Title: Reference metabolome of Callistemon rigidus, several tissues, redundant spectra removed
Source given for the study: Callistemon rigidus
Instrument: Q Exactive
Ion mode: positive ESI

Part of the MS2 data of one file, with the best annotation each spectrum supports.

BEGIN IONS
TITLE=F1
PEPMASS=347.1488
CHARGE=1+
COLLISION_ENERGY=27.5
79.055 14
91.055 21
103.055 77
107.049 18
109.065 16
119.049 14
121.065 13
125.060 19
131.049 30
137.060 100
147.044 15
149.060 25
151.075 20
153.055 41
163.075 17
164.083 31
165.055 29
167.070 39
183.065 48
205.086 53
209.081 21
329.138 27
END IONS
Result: Composition C19H23O6+; not identified further. (p = 1.00).
Peak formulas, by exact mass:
  329.138: C19H21O5+ loss of H2O
  209.081: C11H13O4+ loss of C8H10O2
  205.086: C12H13O3+ loss of C7H10O3
  183.065: C9H11O4+ loss of C10H12O2
  167.070: C9H11O3+ loss of C10H12O3
  165.055: C9H9O3+ loss of C10H14O3
  164.083: C10H12O2+•
  163.075: C10H11O2+ loss of C9H12O4
  153.055: C8H9O3+ loss of C11H14O3
  151.075: C9H11O2+ loss of C10H12O4
  149.060: C9H9O2+ loss of C10H14O4
  147.044: C9H7O2+
  137.060: C8H9O2+
  131.049: C9H7O+
  125.060: C7H9O2+
  121.065: C8H9O+
  119.049: C8H7O+
  109.065: C7H9O+
  107.049: C7H7O+
  103.055: C8H7+
  91.055: C7H7+
  79.055: C6H7+

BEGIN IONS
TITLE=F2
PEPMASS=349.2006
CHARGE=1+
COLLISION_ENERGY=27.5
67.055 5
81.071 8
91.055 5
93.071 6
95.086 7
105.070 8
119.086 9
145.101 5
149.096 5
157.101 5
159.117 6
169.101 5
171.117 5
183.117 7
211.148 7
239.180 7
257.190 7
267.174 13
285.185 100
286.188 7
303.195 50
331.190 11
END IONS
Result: C20H29O5+; most likely C20H28O5 as [M+H]+. No structure assigned. (p = 0.92).
Peak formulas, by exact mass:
  331.190: C20H27O4+ loss of H2O
  303.195: C19H27O3+ loss of CH2O2
  285.185: C19H25O2+ loss of CH2O2 + H2O
  267.174: C19H23O+ loss of CH6O4
  257.190: C18H25O+ loss of C2H4O4
  239.180: C18H23+ loss of C2H6O5
  211.148: C16H19+ loss of C4H10O5
  183.117: C14H15+ loss of C6H14O5
  171.117: C13H15+ loss of C7H14O5
  169.101: C13H13+ loss of C7H16O5
  159.117: C12H15+ loss of C8H14O5
  157.101: C12H13+ loss of C8H16O5
  149.096: C10H13O+
  145.101: C11H13+
  119.086: C9H11+
  105.070: C8H9+
  95.086: C7H11+
  93.071: C7H9+
  91.055: C7H7+
  81.071: C6H9+
  67.055: C5H7+

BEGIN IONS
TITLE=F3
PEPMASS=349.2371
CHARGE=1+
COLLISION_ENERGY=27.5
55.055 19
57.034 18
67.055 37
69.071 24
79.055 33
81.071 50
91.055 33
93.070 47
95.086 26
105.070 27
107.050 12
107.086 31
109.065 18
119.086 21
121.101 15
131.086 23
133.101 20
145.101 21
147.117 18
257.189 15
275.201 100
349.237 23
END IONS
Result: Composition C21H33O4+; not identified further. (p = 1.00).
Ranked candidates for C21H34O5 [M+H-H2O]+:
  CCC=CCC1C(=O)C=CC1CCCCCCCC(=O)OCC(O)CO: 0.38
  something else: 0.62
Peak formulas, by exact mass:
  349.237: C21H33O4+ (precursor)
  275.201: C18H27O2+ loss of C3H6O2
  257.189: C18H25O+ loss of C3H8O3
  147.117: C11H15+
  145.101: C11H13+
  133.101: C10H13+
  131.086: C10H11+
  121.101: C9H13+
  119.086: C9H11+
  109.065: C7H9O+
  107.086: C8H11+
  107.050: C7H7O+
  105.070: C8H9+
  95.086: C7H11+
  93.070: C7H9+
  91.055: C7H7+
  81.071: C6H9+
  79.055: C6H7+
  69.071: C5H9+
  67.055: C5H7+
  57.034: C3H5O+
  55.055: C4H7+

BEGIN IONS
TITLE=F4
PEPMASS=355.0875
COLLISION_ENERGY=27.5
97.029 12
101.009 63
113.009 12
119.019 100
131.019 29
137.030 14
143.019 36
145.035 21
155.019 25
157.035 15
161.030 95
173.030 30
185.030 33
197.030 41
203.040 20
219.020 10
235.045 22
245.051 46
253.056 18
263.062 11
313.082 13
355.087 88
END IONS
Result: Unknown.

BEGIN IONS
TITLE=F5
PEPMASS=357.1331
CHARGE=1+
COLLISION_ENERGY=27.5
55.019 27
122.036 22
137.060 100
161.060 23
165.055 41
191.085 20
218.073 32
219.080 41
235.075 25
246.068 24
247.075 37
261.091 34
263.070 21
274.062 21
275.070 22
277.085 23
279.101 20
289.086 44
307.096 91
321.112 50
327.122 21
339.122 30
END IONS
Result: Composition C20H21O6+; not identified further. (p = 1.00).
Peak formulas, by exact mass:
  339.122: C20H19O5+ loss of H2O
  327.122: C19H19O5+ loss of CH2O
  321.112: C20H17O4+ loss of 2 H2O
  307.096: C19H15O4+ loss of CH6O2
  289.086: C19H13O3+ loss of CH8O3
  279.101: C18H15O3+ loss of C2H6O3
  277.085: C18H13O3+ loss of C2H8O3
  275.070: C18H11O3+ loss of C2H10O3
  274.062: C18H10O3+•
  263.070: C17H11O3+ loss of C3H10O3
  261.091: C18H13O2+ loss of C2H8O4
  247.075: C17H11O2+ loss of C3H10O4
  246.068: C17H10O2+•
  235.075: C16H11O2+ loss of C4H10O4
  219.080: C16H11O+ loss of C4H10O5
  218.073: C16H10O+•
  191.085: C15H11+ loss of C5H10O6
  165.055: C9H9O3+ loss of C11H12O3
  161.060: C10H9O2+ loss of C10H12O4
  137.060: C8H9O2+
  122.036: C7H6O2+•
  55.019: C3H3O+

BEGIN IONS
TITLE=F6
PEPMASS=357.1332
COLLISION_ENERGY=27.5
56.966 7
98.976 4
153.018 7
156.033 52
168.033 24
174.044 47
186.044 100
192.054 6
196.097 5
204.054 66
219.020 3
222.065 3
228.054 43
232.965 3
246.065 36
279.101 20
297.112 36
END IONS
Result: No confident match or formula.

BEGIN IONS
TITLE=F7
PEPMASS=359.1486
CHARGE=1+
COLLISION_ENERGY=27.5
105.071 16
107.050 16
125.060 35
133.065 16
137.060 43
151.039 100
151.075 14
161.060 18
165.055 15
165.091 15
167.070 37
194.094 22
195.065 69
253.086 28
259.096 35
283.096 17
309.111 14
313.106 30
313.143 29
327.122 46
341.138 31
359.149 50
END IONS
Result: Composition C20H23O6+; not identified further. (p = 0.99).
Peak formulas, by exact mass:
  359.149: C20H23O6+ (precursor)
  341.138: C20H21O5+ loss of H2O
  327.122: C19H19O5+ loss of CH4O
  313.143: C19H21O4+ loss of CH2O2
  313.106: C18H17O5+ loss of C2H6O
  283.096: C17H15O4+ loss of C3H8O2
  259.096: C15H15O4+ loss of C5H8O2
  253.086: C16H13O3+ loss of C4H10O3
  195.065: C10H11O4+ loss of C10H12O2
  194.094: C11H14O3+•
  167.070: C9H11O3+ loss of C11H12O3
  165.091: C10H13O2+ loss of C10H10O4
  165.055: C9H9O3+ loss of C11H14O3
  161.060: C10H9O2+ loss of C10H14O4
  151.075: C9H11O2+
  151.039: C8H7O3+
  137.060: C8H9O2+
  133.065: C9H9O+
  125.060: C7H9O2+
  107.050: C7H7O+
  105.071: C8H9+

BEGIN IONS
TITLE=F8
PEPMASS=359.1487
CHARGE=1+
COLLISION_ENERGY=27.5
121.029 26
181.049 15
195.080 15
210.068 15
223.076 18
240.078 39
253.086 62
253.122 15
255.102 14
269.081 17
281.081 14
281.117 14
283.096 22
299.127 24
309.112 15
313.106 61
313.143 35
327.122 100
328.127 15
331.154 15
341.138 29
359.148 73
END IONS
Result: C20H23O6+; most likely C20H22O6 as [M+H]+. No structure assigned. Likely class: 2-arylbenzofuran flavonoids. (p = 0.98).
Ranked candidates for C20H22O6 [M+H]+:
  COc1cc(-c2cc3cc(CCCO)cc(OC)c3o2)cc(OC)c1O: 0.44
  something else: 0.56
Peak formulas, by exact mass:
  359.148: C20H23O6+ (precursor)
  341.138: C20H21O5+ loss of H2O
  331.154: C19H23O5+ loss of CO
  327.122: C19H19O5+ loss of CH4O
  313.143: C19H21O4+ loss of CH2O2
  313.106: C18H17O5+ loss of C2H6O
  309.112: C19H17O4+ loss of CH6O2
  299.127: C18H19O4+ loss of C2H4O2
  283.096: C17H15O4+ loss of C3H8O2
  281.117: C18H17O3+ loss of C2H6O3
  281.081: C17H13O4+ loss of C3H10O2
  269.081: C16H13O4+ loss of C4H10O2
  255.102: C16H15O3+ loss of C4H8O3
  253.122: C17H17O2+ loss of C3H6O4
  253.086: C16H13O3+ loss of C4H10O3
  240.078: C15H12O3+•
  223.076: C15H11O2+ loss of C5H12O4
  210.068: C14H10O2+•
  195.080: C14H11O+ loss of C6H12O5
  181.049: C9H9O4+ loss of C11H14O2
  121.029: C7H5O2+

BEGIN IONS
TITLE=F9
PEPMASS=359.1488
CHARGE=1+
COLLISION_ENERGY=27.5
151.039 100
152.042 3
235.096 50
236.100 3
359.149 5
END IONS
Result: C20H23O6+; most likely C20H22O6 as [M+H]+. No structure assigned. (p = 0.86).
Ranked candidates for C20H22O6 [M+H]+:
  COc1cc(C(=O)C(C)C(C)C(=O)c2ccc(O)c(OC)c2)ccc1O: 0.21
  COc1cc(C(=O)C2COC(c3ccc(O)c(OC)c3)C2C)ccc1O: 0.14
  something else: 0.65
Peak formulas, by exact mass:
  359.149: C20H23O6+ (precursor)
  235.096: C13H15O4+ loss of C7H8O2
  151.039: C8H7O3+

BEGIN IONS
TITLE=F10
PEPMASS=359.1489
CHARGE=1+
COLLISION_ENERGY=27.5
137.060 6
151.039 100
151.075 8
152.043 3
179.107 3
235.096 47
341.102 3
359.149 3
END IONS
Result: C20H23O6+; most likely C20H22O6 as [M+H]+. No structure assigned. (p = 0.86).
Ranked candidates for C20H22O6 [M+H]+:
  COc1cc(C(=O)C(C)C(C)C(=O)c2ccc(O)c(OC)c2)ccc1O: 0.21
  COc1cc(C(=O)C2COC(c3ccc(O)c(OC)c3)C2C)ccc1O: 0.14
  something else: 0.65
Peak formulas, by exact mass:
  359.149: C20H23O6+ (precursor)
  235.096: C13H15O4+ loss of C7H8O2
  151.075: C9H11O2+
  151.039: C8H7O3+
  137.060: C8H9O2+

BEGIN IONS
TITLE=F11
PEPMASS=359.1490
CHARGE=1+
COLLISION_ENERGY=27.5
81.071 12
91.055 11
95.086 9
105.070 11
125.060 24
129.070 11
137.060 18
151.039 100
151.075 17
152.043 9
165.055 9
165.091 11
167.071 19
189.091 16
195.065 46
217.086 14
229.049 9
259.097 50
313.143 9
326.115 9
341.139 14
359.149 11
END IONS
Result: C20H23O6+; most likely C20H22O6 as [M+H]+. No structure assigned. (p = 0.81).
Peak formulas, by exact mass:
  359.149: C20H23O6+ (precursor)
  341.139: C20H21O5+ loss of H2O
  313.143: C19H21O4+ loss of CH2O2
  259.097: C15H15O4+ loss of C5H8O2
  217.086: C13H13O3+ loss of C7H10O3
  195.065: C10H11O4+ loss of C10H12O2
  189.091: C12H13O2+ loss of C8H10O4
  167.071: C9H11O3+ loss of C11H12O3
  165.091: C10H13O2+ loss of C10H10O4
  165.055: C9H9O3+ loss of C11H14O3
  151.075: C9H11O2+
  151.039: C8H7O3+
  137.060: C8H9O2+
  129.070: C10H9+
  125.060: C7H9O2+
  105.070: C8H9+
  95.086: C7H11+
  91.055: C7H7+
  81.071: C6H9+

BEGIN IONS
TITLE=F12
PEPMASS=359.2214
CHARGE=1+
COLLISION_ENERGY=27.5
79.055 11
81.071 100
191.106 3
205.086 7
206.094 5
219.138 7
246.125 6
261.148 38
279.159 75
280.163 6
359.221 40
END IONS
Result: Composition C22H31O4+; not identified further. (p = 0.99).
Peak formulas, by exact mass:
  359.221: C22H31O4+ (precursor)
  279.159: C16H23O4+ loss of C6H8
  261.148: C16H21O3+ loss of C6H10O
  219.138: C14H19O2+ loss of C8H12O2
  205.086: C12H13O3+ loss of C10H18O
  81.071: C6H9+
  79.055: C6H7+

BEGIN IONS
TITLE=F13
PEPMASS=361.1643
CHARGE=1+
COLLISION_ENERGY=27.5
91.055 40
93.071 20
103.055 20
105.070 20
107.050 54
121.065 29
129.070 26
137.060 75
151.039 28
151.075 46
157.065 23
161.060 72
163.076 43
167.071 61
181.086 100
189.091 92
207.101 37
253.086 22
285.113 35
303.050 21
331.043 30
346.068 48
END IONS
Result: Composition C20H25O6+; not identified further. (p = 1.00).
Peak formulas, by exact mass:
  285.113: C17H17O4+ loss of C3H8O2
  207.101: C12H15O3+ loss of C8H10O3
  189.091: C12H13O2+ loss of C8H12O4
  181.086: C10H13O3+ loss of C10H12O3
  167.071: C9H11O3+ loss of C11H14O3
  163.076: C10H11O2+ loss of C10H14O4
  161.060: C10H9O2+
  157.065: C11H9O+
  151.075: C9H11O2+
  151.039: C8H7O3+
  137.060: C8H9O2+
  129.070: C10H9+
  121.065: C8H9O+
  107.050: C7H7O+
  105.070: C8H9+
  103.055: C8H7+
  93.071: C7H9+
  91.055: C7H7+

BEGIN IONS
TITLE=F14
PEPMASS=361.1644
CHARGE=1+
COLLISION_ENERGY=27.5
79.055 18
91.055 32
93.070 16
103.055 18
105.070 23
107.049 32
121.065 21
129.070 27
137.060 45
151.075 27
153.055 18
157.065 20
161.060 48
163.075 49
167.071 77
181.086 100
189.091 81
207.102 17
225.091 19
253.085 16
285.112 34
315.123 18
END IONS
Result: Composition C20H25O6+; not identified further. (p = 1.00).
Peak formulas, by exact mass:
  315.123: C18H19O5+ loss of C2H6O
  285.112: C17H17O4+ loss of C3H8O2
  225.091: C15H13O2+ loss of C5H12O4
  207.102: C12H15O3+ loss of C8H10O3
  189.091: C12H13O2+ loss of C8H12O4
  181.086: C10H13O3+ loss of C10H12O3
  167.071: C9H11O3+ loss of C11H14O3
  163.075: C10H11O2+ loss of C10H14O4
  161.060: C10H9O2+
  157.065: C11H9O+
  153.055: C8H9O3+
  151.075: C9H11O2+
  137.060: C8H9O2+
  129.070: C10H9+
  121.065: C8H9O+
  107.049: C7H7O+
  105.070: C8H9+
  103.055: C8H7+
  93.070: C7H9+
  91.055: C7H7+
  79.055: C6H7+

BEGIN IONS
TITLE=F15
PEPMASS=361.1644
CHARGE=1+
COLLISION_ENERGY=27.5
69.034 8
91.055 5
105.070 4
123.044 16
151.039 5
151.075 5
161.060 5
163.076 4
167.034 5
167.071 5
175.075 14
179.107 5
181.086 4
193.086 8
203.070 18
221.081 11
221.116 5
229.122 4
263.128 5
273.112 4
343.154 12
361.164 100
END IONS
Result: C20H25O6+; most likely C20H24O6 as [M+H]+. No structure assigned. (p = 0.84).
Peak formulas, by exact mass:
  361.164: C20H25O6+ (precursor)
  343.154: C20H23O5+ loss of H2O
  273.112: C16H17O4+ loss of C4H8O2
  263.128: C15H19O4+ loss of C5H6O2
  229.122: C15H17O2+ loss of C5H8O4
  221.081: C12H13O4+ loss of C8H12O2
  203.070: C12H11O3+ loss of C8H14O3
  193.086: C11H13O3+ loss of C9H12O3
  181.086: C10H13O3+ loss of C10H12O3
  179.107: C11H15O2+ loss of C9H10O4
  175.075: C11H11O2+ loss of C9H14O4
  167.071: C9H11O3+ loss of C11H14O3
  167.034: C8H7O4+ loss of C12H18O2
  163.076: C10H11O2+ loss of C10H14O4
  161.060: C10H9O2+
  151.075: C9H11O2+
  151.039: C8H7O3+
  123.044: C7H7O2+
  105.070: C8H9+
  91.055: C7H7+
  69.034: C4H5O+

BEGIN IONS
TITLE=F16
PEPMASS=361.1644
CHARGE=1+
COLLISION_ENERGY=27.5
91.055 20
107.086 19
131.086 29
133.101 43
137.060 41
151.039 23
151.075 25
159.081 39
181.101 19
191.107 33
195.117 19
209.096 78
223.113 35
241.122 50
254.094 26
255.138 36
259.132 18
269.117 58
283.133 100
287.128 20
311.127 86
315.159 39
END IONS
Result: C20H25O6+; most likely C20H24O6 as [M+H]+. No structure assigned. (p = 0.84).
Peak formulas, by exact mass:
  315.159: C19H23O4+ loss of CH2O2
  311.127: C19H19O4+ loss of CH6O2
  287.128: C17H19O4+ loss of C3H6O2
  283.133: C18H19O3+ loss of C2H6O3
  269.117: C17H17O3+ loss of C3H8O3
  259.132: C16H19O3+ loss of C4H6O3
  255.138: C17H19O2+ loss of C3H6O4
  254.094: C16H14O3+•
  241.122: C16H17O2+ loss of C4H8O4
  223.113: C16H15O+ loss of C4H10O5
  209.096: C15H13O+ loss of C5H12O5
  195.117: C15H15+ loss of C5H10O6
  191.107: C12H15O2+ loss of C8H10O4
  181.101: C14H13+ loss of C6H12O6
  159.081: C11H11O+
  151.075: C9H11O2+
  151.039: C8H7O3+
  137.060: C8H9O2+
  133.101: C10H13+
  131.086: C10H11+
  107.086: C8H11+
  91.055: C7H7+

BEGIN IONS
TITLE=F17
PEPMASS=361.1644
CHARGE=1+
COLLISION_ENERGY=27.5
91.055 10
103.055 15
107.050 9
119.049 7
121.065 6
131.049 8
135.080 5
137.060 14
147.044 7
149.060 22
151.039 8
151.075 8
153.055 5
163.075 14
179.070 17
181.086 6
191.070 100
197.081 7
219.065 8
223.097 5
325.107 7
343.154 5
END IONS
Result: Composition C20H25O6+; not identified further. (p = 1.00).
Peak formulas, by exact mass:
  343.154: C20H23O5+ loss of H2O
  223.097: C12H15O4+ loss of C8H10O2
  219.065: C12H11O4+ loss of C8H14O2
  197.081: C10H13O4+ loss of C10H12O2
  191.070: C11H11O3+ loss of C9H14O3
  181.086: C10H13O3+ loss of C10H12O3
  179.070: C10H11O3+ loss of C10H14O3
  163.075: C10H11O2+ loss of C10H14O4
  153.055: C8H9O3+
  151.075: C9H11O2+
  151.039: C8H7O3+
  149.060: C9H9O2+
  147.044: C9H7O2+
  137.060: C8H9O2+
  135.080: C9H11O+
  131.049: C9H7O+
  121.065: C8H9O+
  119.049: C8H7O+
  107.050: C7H7O+
  103.055: C8H7+
  91.055: C7H7+

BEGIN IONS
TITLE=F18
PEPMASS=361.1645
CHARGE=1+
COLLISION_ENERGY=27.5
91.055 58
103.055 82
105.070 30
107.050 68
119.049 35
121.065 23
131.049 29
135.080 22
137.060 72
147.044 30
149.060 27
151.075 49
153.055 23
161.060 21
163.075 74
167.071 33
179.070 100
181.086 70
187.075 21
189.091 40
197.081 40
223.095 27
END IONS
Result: Composition C20H25O6+; not identified further. (p = 1.00).
Peak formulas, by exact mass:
  197.081: C10H13O4+ loss of C10H12O2
  189.091: C12H13O2+ loss of C8H12O4
  187.075: C12H11O2+ loss of C8H14O4
  181.086: C10H13O3+ loss of C10H12O3
  179.070: C10H11O3+ loss of C10H14O3
  167.071: C9H11O3+ loss of C11H14O3
  163.075: C10H11O2+ loss of C10H14O4
  161.060: C10H9O2+
  153.055: C8H9O3+
  151.075: C9H11O2+
  149.060: C9H9O2+
  147.044: C9H7O2+
  137.060: C8H9O2+
  135.080: C9H11O+
  131.049: C9H7O+
  121.065: C8H9O+
  119.049: C8H7O+
  107.050: C7H7O+
  105.070: C8H9+
  103.055: C8H7+
  91.055: C7H7+

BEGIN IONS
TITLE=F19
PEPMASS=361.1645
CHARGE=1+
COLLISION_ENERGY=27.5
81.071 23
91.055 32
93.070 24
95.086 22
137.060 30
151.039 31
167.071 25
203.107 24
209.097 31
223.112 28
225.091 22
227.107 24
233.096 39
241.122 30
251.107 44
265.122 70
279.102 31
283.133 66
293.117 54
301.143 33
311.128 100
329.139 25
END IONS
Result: C20H25O6+; most likely C20H24O6 as [M+H]+. No structure assigned. (p = 0.91).
Peak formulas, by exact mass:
  329.139: C19H21O5+ loss of CH4O
  311.128: C19H19O4+ loss of CH6O2
  301.143: C18H21O4+ loss of C2H4O2
  293.117: C19H17O3+ loss of CH8O3
  283.133: C18H19O3+ loss of C2H6O3
  279.102: C18H15O3+ loss of C2H10O3
  265.122: C18H17O2+ loss of C2H8O4
  251.107: C17H15O2+ loss of C3H10O4
  241.122: C16H17O2+ loss of C4H8O4
  233.096: C17H13O+ loss of C3H12O5
  227.107: C15H15O2+ loss of C5H10O4
  225.091: C15H13O2+ loss of C5H12O4
  223.112: C16H15O+ loss of C4H10O5
  203.107: C13H15O2+ loss of C7H10O4
  167.071: C9H11O3+ loss of C11H14O3
  151.039: C8H7O3+
  137.060: C8H9O2+
  95.086: C7H11+
  93.070: C7H9+
  91.055: C7H7+
  81.071: C6H9+

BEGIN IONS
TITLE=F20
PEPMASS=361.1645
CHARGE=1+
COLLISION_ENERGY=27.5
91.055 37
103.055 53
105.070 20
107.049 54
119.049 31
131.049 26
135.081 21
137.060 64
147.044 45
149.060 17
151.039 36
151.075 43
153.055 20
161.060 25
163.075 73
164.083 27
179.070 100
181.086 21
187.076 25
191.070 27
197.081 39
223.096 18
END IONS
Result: Composition C20H25O6+; not identified further. (p = 1.00).
Peak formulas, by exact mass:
  223.096: C12H15O4+ loss of C8H10O2
  197.081: C10H13O4+ loss of C10H12O2
  191.070: C11H11O3+ loss of C9H14O3
  187.076: C12H11O2+ loss of C8H14O4
  181.086: C10H13O3+ loss of C10H12O3
  179.070: C10H11O3+ loss of C10H14O3
  164.083: C10H12O2+•
  163.075: C10H11O2+ loss of C10H14O4
  161.060: C10H9O2+
  153.055: C8H9O3+
  151.075: C9H11O2+
  151.039: C8H7O3+
  149.060: C9H9O2+
  147.044: C9H7O2+
  137.060: C8H9O2+
  135.081: C9H11O+
  131.049: C9H7O+
  119.049: C8H7O+
  107.049: C7H7O+
  105.070: C8H9+
  103.055: C8H7+
  91.055: C7H7+

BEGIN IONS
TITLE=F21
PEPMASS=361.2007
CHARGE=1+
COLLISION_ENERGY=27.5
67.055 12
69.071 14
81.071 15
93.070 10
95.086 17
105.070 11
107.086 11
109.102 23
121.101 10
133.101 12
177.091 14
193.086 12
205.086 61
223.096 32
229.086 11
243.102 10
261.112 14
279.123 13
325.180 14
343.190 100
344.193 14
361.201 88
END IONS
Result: Composition C21H29O5+; not identified further. (p = 1.00).
Peak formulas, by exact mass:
  361.201: C21H29O5+ (precursor)
  343.190: C21H27O4+ loss of H2O
  325.180: C21H25O3+ loss of 2 H2O
  279.123: C15H19O5+ loss of C6H10
  261.112: C15H17O4+ loss of C6H12O
  243.102: C15H15O3+ loss of C6H14O2
  229.086: C14H13O3+ loss of C7H16O2
  223.096: C12H15O4+ loss of C9H14O
  205.086: C12H13O3+ loss of C9H16O2
  193.086: C11H13O3+ loss of C10H16O2
  177.091: C11H13O2+ loss of C10H16O3
  133.101: C10H13+
  121.101: C9H13+
  109.102: C8H13+
  107.086: C8H11+
  105.070: C8H9+
  95.086: C7H11+
  93.070: C7H9+
  81.071: C6H9+
  69.071: C5H9+
  67.055: C5H7+

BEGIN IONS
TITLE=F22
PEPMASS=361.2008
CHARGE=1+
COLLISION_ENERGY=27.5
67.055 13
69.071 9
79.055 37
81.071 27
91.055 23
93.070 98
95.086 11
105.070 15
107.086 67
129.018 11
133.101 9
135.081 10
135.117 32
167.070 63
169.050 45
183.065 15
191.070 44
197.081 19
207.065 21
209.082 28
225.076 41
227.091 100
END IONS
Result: Composition C21H29O5+; not identified further. (p = 0.99).
Peak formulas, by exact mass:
  227.091: C11H15O5+ loss of C10H14
  225.076: C11H13O5+ loss of C10H16
  209.082: C11H13O4+ loss of C10H16O
  207.065: C11H11O4+ loss of C10H18O
  197.081: C10H13O4+ loss of C11H16O
  191.070: C11H11O3+ loss of C10H18O2
  183.065: C9H11O4+ loss of C12H18O
  169.050: C8H9O4+ loss of C13H20O
  167.070: C9H11O3+ loss of C12H18O2
  135.117: C10H15+
  135.081: C9H11O+
  133.101: C10H13+
  129.018: C5H5O4+
  107.086: C8H11+
  105.070: C8H9+
  95.086: C7H11+
  93.070: C7H9+
  91.055: C7H7+
  81.071: C6H9+
  79.055: C6H7+
  69.071: C5H9+
  67.055: C5H7+

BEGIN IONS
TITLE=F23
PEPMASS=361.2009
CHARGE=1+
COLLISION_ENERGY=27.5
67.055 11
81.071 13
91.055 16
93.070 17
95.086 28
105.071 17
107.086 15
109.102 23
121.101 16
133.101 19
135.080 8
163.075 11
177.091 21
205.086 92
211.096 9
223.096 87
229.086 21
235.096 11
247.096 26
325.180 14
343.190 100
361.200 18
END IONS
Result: Composition C21H29O5+; not identified further. (p = 1.00).
Peak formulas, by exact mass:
  361.200: C21H29O5+ (precursor)
  343.190: C21H27O4+ loss of H2O
  325.180: C21H25O3+ loss of 2 H2O
  247.096: C14H15O4+ loss of C7H14O
  235.096: C13H15O4+ loss of C8H14O
  229.086: C14H13O3+ loss of C7H16O2
  223.096: C12H15O4+ loss of C9H14O
  211.096: C11H15O4+ loss of C10H14O
  205.086: C12H13O3+ loss of C9H16O2
  177.091: C11H13O2+ loss of C10H16O3
  163.075: C10H11O2+ loss of C11H18O3
  135.080: C9H11O+
  133.101: C10H13+
  121.101: C9H13+
  109.102: C8H13+
  107.086: C8H11+
  105.071: C8H9+
  95.086: C7H11+
  93.070: C7H9+
  91.055: C7H7+
  81.071: C6H9+
  67.055: C5H7+

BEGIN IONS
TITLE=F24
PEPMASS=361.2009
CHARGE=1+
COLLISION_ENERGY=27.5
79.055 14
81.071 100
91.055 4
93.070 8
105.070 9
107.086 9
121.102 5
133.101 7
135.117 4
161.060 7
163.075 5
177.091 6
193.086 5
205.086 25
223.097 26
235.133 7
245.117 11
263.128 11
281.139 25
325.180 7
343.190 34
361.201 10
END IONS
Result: Composition C21H29O5+; not identified further. (p = 1.00).
Peak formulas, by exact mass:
  361.201: C21H29O5+ (precursor)
  343.190: C21H27O4+ loss of H2O
  325.180: C21H25O3+ loss of 2 H2O
  281.139: C15H21O5+ loss of C6H8
  263.128: C15H19O4+ loss of C6H10O
  245.117: C15H17O3+ loss of C6H12O2
  235.133: C14H19O3+ loss of C7H10O2
  223.097: C12H15O4+ loss of C9H14O
  205.086: C12H13O3+ loss of C9H16O2
  193.086: C11H13O3+ loss of C10H16O2
  177.091: C11H13O2+ loss of C10H16O3
  163.075: C10H11O2+ loss of C11H18O3
  161.060: C10H9O2+
  135.117: C10H15+
  133.101: C10H13+
  121.102: C9H13+
  107.086: C8H11+
  105.070: C8H9+
  93.070: C7H9+
  91.055: C7H7+
  81.071: C6H9+
  79.055: C6H7+

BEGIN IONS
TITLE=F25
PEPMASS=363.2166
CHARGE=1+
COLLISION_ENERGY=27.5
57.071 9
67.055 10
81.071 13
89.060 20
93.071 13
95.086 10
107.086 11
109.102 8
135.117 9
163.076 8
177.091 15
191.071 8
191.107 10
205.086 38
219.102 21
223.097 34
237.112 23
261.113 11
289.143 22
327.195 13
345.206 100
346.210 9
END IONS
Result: Composition C21H31O5+; not identified further. (p = 1.00).
Peak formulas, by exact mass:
  345.206: C21H29O4+ loss of H2O
  289.143: C17H21O4+ loss of C4H10O
  261.113: C15H17O4+ loss of C6H14O
  237.112: C13H17O4+ loss of C8H14O
  223.097: C12H15O4+ loss of C9H16O
  219.102: C13H15O3+ loss of C8H16O2
  205.086: C12H13O3+ loss of C9H18O2
  191.107: C12H15O2+ loss of C9H16O3
  191.071: C11H11O3+ loss of C10H20O2
  177.091: C11H13O2+ loss of C10H18O3
  163.076: C10H11O2+
  135.117: C10H15+
  109.102: C8H13+
  107.086: C8H11+
  95.086: C7H11+
  93.071: C7H9+
  81.071: C6H9+
  67.055: C5H7+
  57.071: C4H9+
